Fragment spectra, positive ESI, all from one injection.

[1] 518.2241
70.0660 49 C4H8N+
79.0550 53 C6H7+
81.0343 81 C5H5O+
86.0972 100 C5H12N+
91.0549 96 C7H7+
95.0499 47 C6H7O+
105.0705 50 C8H9+
107.0861 242 C8H11+
109.0288 40 C6H5O2+
112.0398 110 C5H6NO2+
115.0546 77 C9H7+
117.0703 85 C9H9+
123.0443 57 C7H7O2+
135.0806 999 C9H11O+
140.0708 190 C7H10NO2+
158.0814 169 C7H12NO3+
163.0756 479 C10H11O2+
176.0919 242 C7H14NO4+
181.0861 213 C10H13O3+
325.1287 86 C16H21O7+
343.1396 83 C16H23O8+
518.2244 179 C23H36NO12+ precursor
Call: Ion formula probably C23H36NO12+. CE 27.5.

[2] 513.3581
55.0551 95 C4H7+
57.0708 93 C4H9+
67.0551 492 C5H7+
79.0549 296 C6H7+
81.0706 270 C6H9+
91.0548 993 C7H7+
93.0705 302 C7H9+
95.0861 190 C7H11+
105.0704 489 C8H9+
107.0860 148 C8H11+
117.0702 93 C9H9+
119.0859 114 C9H11+
121.1014 110 C9H13+
131.0859 139 C10H11+
133.1013 999 C10H13+
135.1168 101 C10H15+
143.0858 102 C11H11+
161.0963 183 C11H13O+
256.2638 106
257.2662 87
284.2664 107
513.3577 777 C32H49O5+ precursor
Call: Ion formula C32H49O5+; adduct and structure open. CE 27.5.

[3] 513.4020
56.0504 36
84.0452 30
84.0815 999 C5H10N+
129.1024 42 C6H13N2O+
130.0501 40 C5H8NO3+
147.0764 26
322.3106 76 C21H40NO+
384.3593 21
478.3651 25
513.4014 243 C27H53N4O5+ precursor
Call: Likely formula C27H52N4O5 ([M+H]+, ion C27H53N4O5+). Class: Carboxylic acids and derivatives. CE 27.5.
Chance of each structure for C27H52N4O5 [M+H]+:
- CCCCCCCCCCCCCCCC(=O)NCCCCC(N)C(=O)NC(CCC(N)=O)C(=O)O (in silico) 0.11
- not listed 0.89

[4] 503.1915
70.0661 62
84.0450 56
85.0292 63 C4H5O2+
86.0972 128
105.0706 61 C8H9+
122.0366 77
137.0599 999 C8H9O2+
161.0600 136 C10H9O2+
175.0757 300 C11H11O2+
187.0756 83 C12H11O2+
191.0858 71 C15H11+
199.0756 92 C13H11O2+
203.0860 64 C16H11+
219.0809 97 C16H11O+
231.0805 69 C17H11O+
247.0756 55 C17H11O2+
251.1068 118 C17H15O2+
267.1077 67 C10H19O8+
279.1022 100 C18H15O3+
291.1017 83 C19H15O3+
311.1279 215 C19H19O4+
323.1279 127 C20H19O4+
Call: Formula only (level 4): ion C26H31O10+; adduct uncertain. CE 27.5.

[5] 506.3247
67.0551 46 C5H7+
69.0707 21
70.0660 39
72.0816 999 C4H10N+
81.0706 38
90.0920 42 C4H12NO+
95.0860 30
170.0578 43 C4H13NO4P+
337.2739 174 C21H37O3+
Call: Likely formula C25H48NO7P ([M+H]+, ion C25H49NO7P+). Class: Glycerophospholipids. CE 27.5.
Chance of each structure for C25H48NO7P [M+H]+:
- CCCCCC=CCC=CCCCCCCCC(=O)OC(CO)COP(=O)(O)OCCN(C)C 0.23
- CCCCCC=CCC=CCCCCCCCC(=O)OCC(O)COP(=O)(O)OCCN(C)C (in silico) 0.16
- not listed 0.61

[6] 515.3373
55.0551 252 C4H7+
67.0551 983 C5H7+
79.0550 992 C6H7+
81.0706 819 C6H9+
91.0549 698 C7H7+
93.0705 829 C7H9+
95.0861 467 C7H11+
105.0703 455 C8H9+
107.0496 460 C7H7O+
107.0860 393 C8H11+
117.0702 345 C9H9+
119.0860 322 C9H11+
121.1015 615 C9H13+
131.0858 350 C10H11+
133.1014 268 C10H13+
135.1169 370 C10H15+
145.1013 505 C11H13+
163.1121 270 C11H15O+
173.0966 331 C12H13O+
265.1436 385 C15H21O4+
497.3251 270
515.3370 999 C31H47O6+ precursor
Call: Ion formula C31H47O6+; adduct and structure open. CE 27.5.

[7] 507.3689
55.0552 225 C4H7+
67.0551 999 C5H7+
69.0708 181 C5H9+
79.0550 307 C6H7+
81.0706 604 C6H9+
83.0862 172 C6H11+
91.0548 222 C7H7+
93.0706 364 C7H9+
95.0862 386 C7H11+
105.0704 164 C8H9+
107.0861 266 C8H11+
109.1016 612 C8H13+
119.0860 149 C9H11+
121.1015 180 C9H13+
133.1014 137 C10H13+
135.1172 134 C10H15+
173.1173 161 C9H17O3+
229.1438 323 C12H21O4+
261.2213 246 C18H29O+
335.2578 173
489.3589 293 C30H49O5+
507.3680 170 C30H51O6+ precursor
Call: Ion formula C30H51O6+; adduct and structure open. CE 27.5.

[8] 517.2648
67.0551 474 C5H7+
79.0549 811 C6H7+
81.0705 352 C6H9+
91.0548 541 C7H7+
93.0705 798 C7H9+
107.0496 938 C7H7O+
107.0861 398 C8H11+
117.0702 592 C9H9+
121.1017 288 C9H13+
135.0807 999 C9H11O+
135.1169 284 C10H15+
145.1011 371 C11H13+
153.0911 311 C9H13O2+
163.0755 486 C10H11O2+
163.1117 393 C11H15O+
173.0960 324 C12H13O+
237.1124 528 C13H17O4+
255.1226 467 C13H19O5+
265.1435 719 C15H21O4+
273.1331 553 C13H21O6+
283.1544 437 C15H23O5+
463.2331 261 C25H35O8+
Call: Precursor ion composition C25H41O11+; no structure assigned. CE 27.5.

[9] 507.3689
55.0552 225 C4H7+
67.0551 999 C5H7+
69.0708 181 C5H9+
79.0550 307 C6H7+
81.0706 604 C6H9+
83.0862 172 C6H11+
91.0548 222 C7H7+
93.0706 364 C7H9+
95.0862 386 C7H11+
105.0704 164 C8H9+
107.0861 266 C8H11+
109.1016 612 C8H13+
119.0860 149 C9H11+
121.1015 180 C9H13+
133.1014 137 C10H13+
135.1172 134 C10H15+
173.1173 161 C9H17O3+
229.1438 323 C12H21O4+
261.2213 246 C18H29O+
335.2578 173
489.3589 293 C30H49O5+
507.3680 170 C30H51O6+ precursor
Call: Ion formula C30H51O6+; adduct and structure open. CE 27.5.

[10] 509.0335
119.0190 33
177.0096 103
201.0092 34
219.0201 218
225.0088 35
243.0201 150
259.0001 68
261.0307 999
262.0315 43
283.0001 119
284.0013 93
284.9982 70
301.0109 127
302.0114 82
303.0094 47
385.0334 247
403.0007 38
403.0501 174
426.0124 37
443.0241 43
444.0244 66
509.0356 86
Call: Unassigned. CE 27.5.

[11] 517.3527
55.0551 155 C4H7+
67.0551 728 C5H7+
79.0550 255 C6H7+
81.0706 865 C6H9+
83.0861 159 C6H11+
91.0549 364 C7H7+
93.0705 299 C7H9+
95.0861 774 C7H11+
107.0860 204 C8H11+
109.1016 419 C8H13+
119.0495 316 C8H7O+
119.0860 175 C9H11+
121.1015 298 C9H13+
123.1171 223 C9H15+
133.1013 320 C10H13+
135.1169 289 C10H15+
147.0441 999 C9H7O2+
151.1121 159 C10H15O+
165.0547 162 C9H9O3+
215.1796 457 C16H23+
233.1902 338 C16H25O+
251.2011 407 C16H27O2+
Call: Ion formula C31H49O6+; adduct and structure open. CE 27.5.

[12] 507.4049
55.0551 197 C4H7+
57.0708 598 C4H9+
67.0551 707 C5H7+
69.0707 265 C5H9+
71.0864 391 C5H11+
79.0550 392 C6H7+
81.0706 862 C6H9+
83.0862 297 C6H11+
85.1018 211 C6H13+
91.0549 222 C7H7+
93.0705 450 C7H9+
95.0861 547 C7H11+
107.0860 235 C8H11+
109.1016 190 C8H13+
117.0703 100 C9H9+
123.1172 101 C9H15+
133.1013 107 C10H13+
149.1327 245 C11H17+
159.1170 108 C12H15+
195.1381 155 C12H19O2+
239.2370 123 C16H31O+
507.4050 999 C31H55O5+ precursor
Call: Ion formula probably C31H55O5+. CE 27.5.

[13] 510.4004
57.0708 372 C4H9+
59.0500 266 C3H7O+
69.0706 44 C5H9+
71.0863 340 C5H11+
73.0657 49 C4H9O+
85.1018 198 C6H13+
87.0447 201 C4H7O2+
89.0603 495 C4H9O2+
97.1015 40 C7H13+
103.0395 999 C4H7O3+
103.0759 224 C5H11O2+
131.0704 73 C6H11O3+
133.0861 121 C6H13O3+
147.0653 77 C6H11O4+
147.1016 169 C7H15O3+
177.1125 63 C8H17O4+
191.0917 51 C8H15O5+
251.1494 50 C11H23O6+
285.2790 76 C18H37O2+
297.1547 68 C12H25O8+
369.3365 103 C23H45O3+
493.3728 48
Call: Likely formula C26H52O8 ([M+NH4]+, ion C26H56NO8+). CE 27.5.
Chance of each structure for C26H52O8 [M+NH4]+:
- CCCCCCCCCCCCCCOCCOCCOCCOCCOCCOCC(=O)O 0.13
- not listed 0.87

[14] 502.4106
55.0551 80 C4H7+
57.0344 146 C3H5O+
57.0708 285 C4H9+
59.0501 37
67.0551 772 C5H7+
69.0707 52 C5H9+
71.0863 191 C5H11+
81.0706 191 C6H9+
83.0862 127 C6H11+
85.1019 130 C6H13+
91.0545 36
93.0703 33
95.0862 170 C7H11+
97.1016 35
109.1016 776 C8H13+
119.0862 55 C9H11+
155.1065 52 C9H15O2+
173.1176 255 C9H17O3+
229.1437 999 C12H21O4+
239.2373 45 C16H31O+
313.2738 926 C19H37O3+
467.3740 488 C28H51O5+
Call: Ion formula probably C28H56NO6+. CE 27.5.

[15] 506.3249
60.0817 59 C3H10N+
71.0738 33
86.0971 303 C5H12N+
98.9848 31
104.1076 22
125.0002 210 C2H6O4P+
184.0736 999 C5H15NO4P+
Call: [M+H]+ of LPC 17:2, C25H48NO7P (rule-based lipid annotation). CE 27.5.

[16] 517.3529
55.0551 416 C4H7+
67.0551 724 C5H7+
79.0550 732 C6H7+
81.0343 242 C5H5O+
81.0706 660 C6H9+
83.0861 324 C6H11+
91.0549 478 C7H7+
93.0705 612 C7H9+
95.0498 254 C6H7O+
95.0863 475 C7H11+
97.1017 289 C7H13+
105.0704 465 C8H9+
107.0860 417 C8H11+
109.1016 287 C8H13+
117.0703 243 C9H9+
119.0859 382 C9H11+
121.1016 306 C9H13+
131.0858 328 C10H11+
133.1013 234 C10H13+
135.1167 233 C10H15+
499.3426 592 C31H47O5+
517.3511 999 C31H49O6+ precursor
Call: Ion formula C31H49O6+; adduct and structure open. CE 27.5.

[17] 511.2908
67.0551 532 C5H7+
69.0707 228 C5H9+
79.0549 479 C6H7+
81.0706 999 C6H9+
83.0498 262 C5H7O+
91.0548 430 C7H7+
93.0704 428 C7H9+
95.0861 298 C7H11+
105.0704 450 C8H9+
107.0860 267 C8H11+
111.0445 316 C6H7O2+
119.0859 361 C9H11+
121.1015 409 C9H13+
123.1171 263 C9H15+
145.1013 212 C11H13+
147.1169 634 C11H15+
163.1119 342 C11H15O+
165.1275 288 C11H17O+
181.1224 225 C11H17O2+
191.1070 218 C12H15O2+
267.1591 424 C15H23O4+
511.2914 324 C27H43O9+ precursor
Call: Ion formula C27H43O9+; adduct and structure open. CE 27.5.

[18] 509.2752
67.0551 325 C5H7+
79.0551 331 C6H7+
81.0343 145 C5H5O+
81.0707 271 C6H9+
83.0499 186 C5H7O+
91.0549 212 C7H7+
93.0705 491 C7H9+
95.0862 342 C7H11+
99.0446 140 C5H7O2+
105.0705 148 C8H9+
107.0497 166 C7H7O+
107.0861 319 C8H11+
111.0445 205 C6H7O2+
121.1016 202 C9H13+
135.1170 429 C10H15+
145.1014 342 C11H13+
163.1120 592 C11H15O+
181.1225 227 C11H17O2+
227.1281 999 C12H19O4+
265.1436 247 C15H21O4+
283.1544 153 C15H23O5+
509.2745 231 C27H41O9+ precursor
Call: Ion formula probably C27H41O9+. CE 27.5.

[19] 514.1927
70.0660 45 C4H8N+
72.0816 22
81.0342 39
84.0815 22
89.0392 52 C7H5+
95.0497 23
112.0398 43 C5H6NO2+
117.0339 164 C8H5O+
123.0444 31
140.0707 82 C7H10NO2+
145.0285 445 C9H5O2+
149.0598 59 C9H9O2+
158.0813 70 C7H12NO3+
176.0920 83 C7H14NO4+
177.0548 999 C10H9O3+
321.0967 42 C16H17O7+
339.1078 56 C16H19O8+
514.1884 31 C23H32NO12+ precursor
Call: Ion formula C23H32NO12+; adduct and structure open. Class: Cinnamic acids and derivatives. CE 27.5.

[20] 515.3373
55.0551 191 C4H7+
67.0551 490 C5H7+
69.0708 89 C5H9+
69.9144 99
79.0550 200 C6H7+
81.0706 536 C6H9+
83.0861 177 C6H11+
91.0549 309 C7H7+
93.0706 203 C7H9+
95.0862 503 C7H11+
107.0860 172 C8H11+
109.1015 283 C8H13+
119.0494 279 C8H7O+
121.1014 136 C9H13+
123.1171 98 C9H15+
133.1017 127 C10H13+
135.1167 115 C10H15+
147.0443 999 C9H7O2+
151.1120 98 C10H15O+
165.0548 300 C9H9O3+
215.1801 154 C16H23+
251.2009 232 C16H27O2+
Call: Ion formula C31H47O6+; adduct and structure open. CE 27.5.

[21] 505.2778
81.0706 19
201.0371 213 C6H10NaO6+
203.0528 755 C6H12NaO6+
325.2141 301 C20H30NaO2+
327.2296 95 C20H32NaO2+
343.2156 24
505.2774 999 C26H42NaO8+ precursor
Call: Likely formula C26H42O8 ([M+Na]+, ion C26H42NaO8+). Class: Prenol lipids. CE 27.5.

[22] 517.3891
55.0552 233 C4H7+
67.0551 480 C5H7+
69.0707 227 C5H9+
79.0550 353 C6H7+
81.0706 519 C6H9+
91.0548 300 C7H7+
93.0705 439 C7H9+
95.0861 356 C7H11+
105.0703 343 C8H9+
107.0860 249 C8H11+
109.1016 165 C8H13+
119.0859 333 C9H11+
121.1015 228 C9H13+
131.0857 255 C10H11+
133.1013 282 C10H13+
135.1169 152 C10H15+
145.1013 209 C11H13+
147.1169 180 C11H15+
159.1169 177 C12H15+
425.3441 139 C29H45O2+
499.3837 177
517.3904 999 C32H53O5+ precursor
Call: Ion formula C32H53O5+; adduct and structure open. CE 27.5.

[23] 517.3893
55.0551 240 C4H7+
67.0551 558 C5H7+
69.0707 235 C5H9+
79.0550 402 C6H7+
81.0706 567 C6H9+
83.0863 155 C6H11+
91.0548 395 C7H7+
93.0705 488 C7H9+
95.0861 457 C7H11+
105.0703 412 C8H9+
107.0859 367 C8H11+
109.1016 218 C8H13+
119.0859 386 C9H11+
121.1014 192 C9H13+
131.0857 279 C10H11+
133.1014 320 C10H13+
135.1169 159 C10H15+
145.1013 261 C11H13+
147.1170 220 C11H15+
159.1170 196 C12H15+
499.3746 191
517.3933 999 C32H53O5+ precursor
Call: Ion formula C32H53O5+; adduct and structure open. CE 27.5.

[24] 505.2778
67.0549 16
70.0637 27
201.0371 223 C6H10NaO6+
203.0527 793 C6H12NaO6+
325.2140 229 C20H30NaO2+
327.2295 88 C20H32NaO2+
343.2121 60 C18H31O6+
361.2232 24
385.2208 17
505.2773 999 C26H42NaO8+ precursor
Call: Likely formula C26H42O8 ([M+Na]+, ion C26H42NaO8+). Class: Prenol lipids. CE 27.5.

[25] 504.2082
70.0660 179 C4H8N+
72.0816 306 C4H10N+
81.0343 99 C5H5O+
84.0451 184 C4H6NO+
84.0815 273 C5H10N+
86.0971 152 C5H12N+
91.0548 129 C7H7+
93.0705 248 C7H9+
95.0498 128 C6H7O+
112.0397 184 C5H6NO2+
114.0554 79 C5H8NO2+
121.0651 999 C8H9O+
123.0443 118 C7H7O2+
129.1025 103
140.0707 384 C7H10NO2+
149.0599 268 C9H9O2+
158.0814 285 C7H12NO3+
167.0705 282 C9H11O3+
176.0919 407 C7H14NO4+
258.0878 88
311.1131 85 C15H19O7+
504.2037 275 C22H34NO12+ precursor
Call: Ion formula probably C22H34NO12+. CE 27.5.

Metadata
Species named by the depositors: Lycium chinense
MS platform: Q Exactive
Title: Reference metabolome of Lycium chinense, several tissues, redundant spectra removed
